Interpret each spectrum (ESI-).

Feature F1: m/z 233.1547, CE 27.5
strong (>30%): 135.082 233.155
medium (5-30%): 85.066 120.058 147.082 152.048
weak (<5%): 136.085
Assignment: Composition C15H21O2-; not identified further.
Annotated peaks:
- m/z 85.066 C5H9O-
- m/z 135.082 C9H11O- (loss of C6H10O)
- m/z 147.082 C10H11O- (loss of C5H10O)
- m/z 233.155 C15H21O2- precursor

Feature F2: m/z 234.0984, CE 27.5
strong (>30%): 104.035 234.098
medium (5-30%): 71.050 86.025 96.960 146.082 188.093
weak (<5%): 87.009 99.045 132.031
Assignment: Composition C9H16NO6-; not identified further. Likely class: Organooxygen compounds.
Annotated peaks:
- m/z 71.050 C4H7O-
- m/z 86.025 C3H4NO2-
- m/z 104.035 C3H6NO3-
- m/z 146.082 C6H12NO3- (loss of C3H4O3)
- m/z 188.093 C8H14NO4- (loss of CH2O2)
- m/z 234.098 C9H16NO6- precursor

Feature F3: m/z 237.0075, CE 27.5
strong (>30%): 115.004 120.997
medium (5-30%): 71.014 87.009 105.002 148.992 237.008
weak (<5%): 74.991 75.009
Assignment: Composition C7H9O7S-; not identified further.
Annotated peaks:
- m/z 71.014 C3H3O2-
- m/z 87.009 C3H3O3-
- m/z 105.002 C3H5O2S-
- m/z 115.004 C4H3O4-
- m/z 120.997 C3H5O3S-
- m/z 148.992 C4H5O4S- (loss of C3H4O3)
- m/z 237.008 C7H9O7S- precursor

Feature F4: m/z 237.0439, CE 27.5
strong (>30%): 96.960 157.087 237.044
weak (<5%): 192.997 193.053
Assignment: C8H13O6S-; most likely C8H14O6S as [M-H]-. No structure assigned.
Annotated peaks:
- m/z 96.960 HO4S-
- m/z 157.087 C8H13O3- (loss of SO3)
- m/z 237.044 C8H13O6S- precursor

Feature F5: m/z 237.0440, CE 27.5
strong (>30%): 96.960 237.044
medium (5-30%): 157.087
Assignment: C8H13O6S-; most likely C8H14O6S as [M-H]-. No structure assigned.
Annotated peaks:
- m/z 96.960 HO4S-
- m/z 157.087 C8H13O3- (loss of SO3)
- m/z 237.044 C8H13O6S- precursor

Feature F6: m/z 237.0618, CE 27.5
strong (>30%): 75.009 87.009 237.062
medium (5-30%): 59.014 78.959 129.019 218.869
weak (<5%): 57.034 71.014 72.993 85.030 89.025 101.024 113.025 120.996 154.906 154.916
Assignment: C8H13O8-; most likely C8H14O8 as [M-H]-. No structure assigned.
Candidates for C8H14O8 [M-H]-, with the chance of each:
- 3-Deoxy-manno-oct-2-ulosonic acid, O=C(O)C1(O)CC(O)C(O)C(C(O)CO)O1: 0.34
- O=C(O)C(=O)CC(O)C(O)C(O)C(O)CO: 0.14
- O=C(O)C(O)C1OC(CO)C(O)C(O)C1O: 0.06
- other: 0.46
Annotated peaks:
- m/z 59.014 C2H3O2-
- m/z 71.014 C3H3O2-
- m/z 75.009 C2H3O3-
- m/z 87.009 C3H3O3-
- m/z 129.019 C5H5O4-
- m/z 237.062 C8H13O8- precursor

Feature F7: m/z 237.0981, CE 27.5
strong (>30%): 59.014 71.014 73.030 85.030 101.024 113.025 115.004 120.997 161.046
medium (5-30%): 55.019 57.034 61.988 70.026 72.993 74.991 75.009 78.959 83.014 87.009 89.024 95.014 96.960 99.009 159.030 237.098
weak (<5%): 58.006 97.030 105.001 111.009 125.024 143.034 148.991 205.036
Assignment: Composition C9H17O7-; not identified further. Likely class: Organooxygen compounds.
Annotated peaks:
- m/z 55.019 C3H3O-
- m/z 57.034 C3H5O-
- m/z 59.014 C2H3O2-
- m/z 71.014 C3H3O2-
- m/z 72.993 C2HO3-
- m/z 73.030 C3H5O2-
- m/z 75.009 C2H3O3-
- m/z 83.014 C4H3O2-
- m/z 85.030 C4H5O2-
- m/z 87.009 C3H3O3-
- m/z 89.024 C3H5O3-
- m/z 95.014 C5H3O2-
- m/z 99.009 C4H3O3-
- m/z 101.024 C4H5O3-
- m/z 113.025 C5H5O3-
- m/z 115.004 C4H3O4-
- m/z 125.024 C6H5O3-
- m/z 159.030 C6H7O5- (loss of C3H10O2)
- m/z 161.046 C6H9O5- (loss of C3H8O2)
- m/z 237.098 C9H17O7- precursor

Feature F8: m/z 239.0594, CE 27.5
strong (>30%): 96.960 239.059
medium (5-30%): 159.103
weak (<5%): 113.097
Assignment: C8H15O6S-; most likely C8H16O6S as [M-H]-. No structure assigned.
Annotated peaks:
- m/z 96.960 HO4S-
- m/z 159.103 C8H15O3- (loss of SO3)
- m/z 239.059 C8H15O6S- precursor

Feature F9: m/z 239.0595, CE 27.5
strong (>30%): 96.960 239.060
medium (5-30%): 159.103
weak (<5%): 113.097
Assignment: C8H15O6S-; most likely C8H16O6S as [M-H]-. No structure assigned.
Annotated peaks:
- m/z 96.960 HO4S-
- m/z 159.103 C8H15O3- (loss of SO3)
- m/z 239.060 C8H15O6S- precursor

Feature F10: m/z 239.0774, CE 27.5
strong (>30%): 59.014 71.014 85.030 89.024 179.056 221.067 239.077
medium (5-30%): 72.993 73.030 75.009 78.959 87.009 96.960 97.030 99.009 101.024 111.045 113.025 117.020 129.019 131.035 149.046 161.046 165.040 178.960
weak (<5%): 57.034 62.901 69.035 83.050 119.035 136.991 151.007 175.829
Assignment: Composition C8H15O8-; not identified further.
Annotated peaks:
- m/z 59.014 C2H3O2-
- m/z 71.014 C3H3O2-
- m/z 72.993 C2HO3-
- m/z 73.030 C3H5O2-
- m/z 75.009 C2H3O3-
- m/z 85.030 C4H5O2-
- m/z 87.009 C3H3O3-
- m/z 89.024 C3H5O3-
- m/z 97.030 C5H5O2-
- m/z 99.009 C4H3O3-
- m/z 101.024 C4H5O3-
- m/z 111.045 C6H7O2-
- m/z 113.025 C5H5O3-
- m/z 117.020 C4H5O4-
- m/z 119.035 C4H7O4-
- m/z 129.019 C5H5O4-
- m/z 131.035 C5H7O4-
- m/z 149.046 C5H9O5- (loss of C3H6O3)
- m/z 161.046 C6H9O5- (loss of C2H6O3)
- m/z 165.040 C5H9O6- (loss of C3H6O2)
- m/z 179.056 C6H11O6- (loss of C2H4O2)
- m/z 221.067 C8H13O7- (loss of H2O)
- m/z 239.077 C8H15O8- precursor

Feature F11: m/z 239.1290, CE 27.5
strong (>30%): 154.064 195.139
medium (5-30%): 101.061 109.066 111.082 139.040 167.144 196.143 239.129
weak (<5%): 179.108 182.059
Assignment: C13H19O4-; most likely C13H20O4 as [M-H]-. No structure assigned.
Candidates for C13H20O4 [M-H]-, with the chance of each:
- CC(C)CC(=O)C1=C(O)C(CC(C)C)OC1=O: 0.07
- CC(C)(C)C(=O)C1(O)OC(=O)C=C1C(C)(C)C (in silico): 0.07
- other: 0.86
Annotated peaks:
- m/z 101.061 C5H9O2-
- m/z 109.066 C7H9O-
- m/z 111.082 C7H11O-
- m/z 139.040 C7H7O3-
- m/z 154.064 C8H10O3-•
- m/z 167.144 C11H19O- (loss of C2O3)
- m/z 179.108 C11H15O2- (loss of C2H4O2)
- m/z 195.139 C12H19O2- (loss of CO2)
- m/z 239.129 C13H19O4- precursor

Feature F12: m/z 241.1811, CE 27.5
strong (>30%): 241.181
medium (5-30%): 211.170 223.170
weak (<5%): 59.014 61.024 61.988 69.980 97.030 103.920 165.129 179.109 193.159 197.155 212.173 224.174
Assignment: Composition C14H25O3-; not identified further.
Annotated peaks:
- m/z 165.129 C11H17O- (loss of C3H8O2)
- m/z 211.170 C13H23O2- (loss of CH2O)
- m/z 223.170 C14H23O2- (loss of H2O)
- m/z 241.181 C14H25O3- precursor

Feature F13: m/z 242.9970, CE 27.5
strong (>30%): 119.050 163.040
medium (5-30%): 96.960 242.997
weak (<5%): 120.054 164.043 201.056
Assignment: C9H7O6S-; most likely C9H8O6S as [M-H]-. No structure assigned. Likely class: Cinnamic acids and derivatives.
Annotated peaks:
- m/z 96.960 HO4S-
- m/z 119.050 C8H7O-
- m/z 163.040 C9H7O3- (loss of SO3)
- m/z 242.997 C9H7O6S- precursor

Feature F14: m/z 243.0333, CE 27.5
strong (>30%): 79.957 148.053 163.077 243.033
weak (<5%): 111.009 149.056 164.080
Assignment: C10H11O5S-; most likely C10H12O5S as [M-H]-. No structure assigned. Likely class: Organic sulfuric acids and derivatives.
Candidates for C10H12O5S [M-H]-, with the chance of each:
- eugenol sulfate, C=CCc1ccc(OS(=O)(=O)O)c(OC)c1: 0.37
- other: 0.63
Annotated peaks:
- m/z 148.053 C9H8O2-•
- m/z 163.077 C10H11O2- (loss of SO3)
- m/z 243.033 C10H11O5S- precursor

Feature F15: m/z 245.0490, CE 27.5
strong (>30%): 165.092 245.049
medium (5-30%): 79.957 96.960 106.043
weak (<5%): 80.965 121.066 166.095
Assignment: C10H13O5S-; most likely C10H14O5S as [M-H]-. No structure assigned.
Candidates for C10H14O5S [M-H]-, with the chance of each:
- (3-tert-butyl-4-hydroxyphenyl) hydrogen sulfate, CC(C)(C)c1cc(OS(=O)(=O)O)ccc1O: 0.41
- (2-tert-butyl-4-hydroxyphenyl) hydrogen sulfate, CC(C)(C)c1cc(O)ccc1OS(=O)(=O)O (in silico): 0.06
- other: 0.53
Annotated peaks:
- m/z 96.960 HO4S-
- m/z 165.092 C10H13O2- (loss of SO3)
- m/z 245.049 C10H13O5S- precursor

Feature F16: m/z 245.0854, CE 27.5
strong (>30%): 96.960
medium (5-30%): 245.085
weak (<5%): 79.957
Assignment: C11H17O4S-; most likely C11H18O4S as [M-H]-. No structure assigned.
Candidates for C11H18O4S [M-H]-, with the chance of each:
- CC1=COS(=O)(=O)OC2(C(C)C2C)C1(C)C: 0.15
- other: 0.85
Annotated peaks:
- m/z 96.960 HO4S-
- m/z 245.085 C11H17O4S- precursor

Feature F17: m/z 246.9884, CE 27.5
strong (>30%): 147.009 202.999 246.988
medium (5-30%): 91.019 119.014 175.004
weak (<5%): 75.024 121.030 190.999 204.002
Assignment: C11H3O7-; most likely C11H4O7 as [M-H]-. No structure assigned.
Candidates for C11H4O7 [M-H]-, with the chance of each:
- O=C1Cc2c(c3oc(=O)oc3c3oc(=O)oc23)C1: 0.07
- 8-(hydroxymethyl)furo[3,4-f][2]benzofuran-1,3,5,7-tetrone, O=c1oc(=O)c2c(CO)c3c(=O)oc(=O)c3cc12: 0.05
- 8-methoxyfuro[3,4-f][2]benzofuran-1,3,5,7-tetrone, COc1c2c(=O)oc(=O)c2cc2c(=O)oc(=O)c12: 0.03
- other: 0.85

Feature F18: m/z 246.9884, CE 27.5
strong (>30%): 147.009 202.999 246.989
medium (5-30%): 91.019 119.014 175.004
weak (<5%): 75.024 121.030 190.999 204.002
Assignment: C11H3O7-; most likely C11H4O7 as [M-H]-. No structure assigned.
Candidates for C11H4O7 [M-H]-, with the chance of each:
- O=C1Cc2c(c3oc(=O)oc3c3oc(=O)oc23)C1: 0.07
- 8-(hydroxymethyl)furo[3,4-f][2]benzofuran-1,3,5,7-tetrone, O=c1oc(=O)c2c(CO)c3c(=O)oc(=O)c3cc12: 0.05
- 8-methoxyfuro[3,4-f][2]benzofuran-1,3,5,7-tetrone, COc1c2c(=O)oc(=O)c2cc2c(=O)oc(=O)c12: 0.03
- other: 0.85

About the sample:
Species named by the depositors: Syzygium hancei
Mass spectrometer: Q Exactive
Title: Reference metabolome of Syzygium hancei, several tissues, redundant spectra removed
